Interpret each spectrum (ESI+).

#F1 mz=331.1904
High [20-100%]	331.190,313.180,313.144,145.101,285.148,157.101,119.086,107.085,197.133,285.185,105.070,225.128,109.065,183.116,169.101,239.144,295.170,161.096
Ion formula C20H27O4+; adduct and structure open. Elutes at 457 s.
Peaks: 105.070 = C8H9+ | 107.085 = C8H11+ | 109.065 = C7H9O+ | 119.086 = C9H11+ | 157.101 = C12H13+ | 169.101 = C13H13+ | 183.116 = C14H15+ | 197.133 = C15H17+ | 225.128 = C16H17O+ | 285.148 = C18H21O3+ | 285.185 = C19H25O2+ | 295.170 = C20H23O2+ | 313.180 = C20H25O3+ | 331.190 = C20H27O4+ (precursor)

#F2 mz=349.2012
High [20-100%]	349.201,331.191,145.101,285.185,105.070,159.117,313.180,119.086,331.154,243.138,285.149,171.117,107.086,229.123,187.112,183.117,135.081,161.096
Ion formula C20H29O5+; adduct and structure open. Elutes at 457 s.
Peaks: 105.070 = C8H9+ | 107.086 = C8H11+ | 119.086 = C9H11+ | 159.117 = C12H15+ | 171.117 = C13H15+ | 183.117 = C14H15+ | 187.112 = C13H15O+ | 229.123 = C15H17O2+ | 243.138 = C16H19O2+ | 285.149 = C18H21O3+ | 285.185 = C19H25O2+ | 313.180 = C20H25O3+ | 331.191 = C20H27O4+ | 349.201 = C20H29O5+ (precursor)

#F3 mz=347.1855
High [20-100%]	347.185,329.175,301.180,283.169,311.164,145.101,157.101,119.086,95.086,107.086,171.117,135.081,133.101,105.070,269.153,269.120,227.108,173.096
Ion formula C20H27O5+; adduct and structure open. Elutes at 458 s.
Peaks: 95.086 = C7H11+ | 105.070 = C8H9+ | 107.086 = C8H11+ | 119.086 = C9H11+ | 157.101 = C12H13+ | 171.117 = C13H15+ | 173.096 = C12H13O+ | 227.108 = C15H15O2+ | 283.169 = C19H23O2+ | 301.180 = C19H25O3+ | 311.164 = C20H23O3+ | 329.175 = C20H25O4+ | 347.185 = C20H27O5+ (precursor)

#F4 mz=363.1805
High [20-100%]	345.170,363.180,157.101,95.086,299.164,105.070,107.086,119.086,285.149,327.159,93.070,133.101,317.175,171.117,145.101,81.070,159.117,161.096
Ion C20H27O6+, likely [M+H]+ of C20H26O6; structure open. Elutes at 458 s.
Peaks: 81.070 = C6H9+ | 93.070 = C7H9+ | 95.086 = C7H11+ | 105.070 = C8H9+ | 107.086 = C8H11+ | 119.086 = C9H11+ | 157.101 = C12H13+ | 159.117 = C12H15+ | 171.117 = C13H15+ | 285.149 = C18H21O3+ | 299.164 = C19H23O3+ | 317.175 = C19H25O4+ | 327.159 = C20H23O4+ | 345.170 = C20H25O5+ | 363.180 = C20H27O6+ (precursor)

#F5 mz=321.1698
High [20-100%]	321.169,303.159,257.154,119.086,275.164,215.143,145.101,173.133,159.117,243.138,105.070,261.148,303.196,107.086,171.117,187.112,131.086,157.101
Ion C18H25O5+, likely [M+H]+ of C18H24O5; structure open. Elutes at 460 s.
Peaks: 105.070 = C8H9+ | 107.086 = C8H11+ | 119.086 = C9H11+ | 131.086 = C10H11+ | 157.101 = C12H13+ | 159.117 = C12H15+ | 171.117 = C13H15+ | 173.133 = C13H17+ | 187.112 = C13H15O+ | 215.143 = C15H19O+ | 243.138 = C16H19O2+ | 257.154 = C17H21O2+ | 261.148 = C16H21O3+ | 275.164 = C17H23O3+ | 303.159 = C18H23O4+ | 321.169 = C18H25O5+ (precursor)

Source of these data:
Source given for the study: environmental samples
Acquired on: Q Exactive
Study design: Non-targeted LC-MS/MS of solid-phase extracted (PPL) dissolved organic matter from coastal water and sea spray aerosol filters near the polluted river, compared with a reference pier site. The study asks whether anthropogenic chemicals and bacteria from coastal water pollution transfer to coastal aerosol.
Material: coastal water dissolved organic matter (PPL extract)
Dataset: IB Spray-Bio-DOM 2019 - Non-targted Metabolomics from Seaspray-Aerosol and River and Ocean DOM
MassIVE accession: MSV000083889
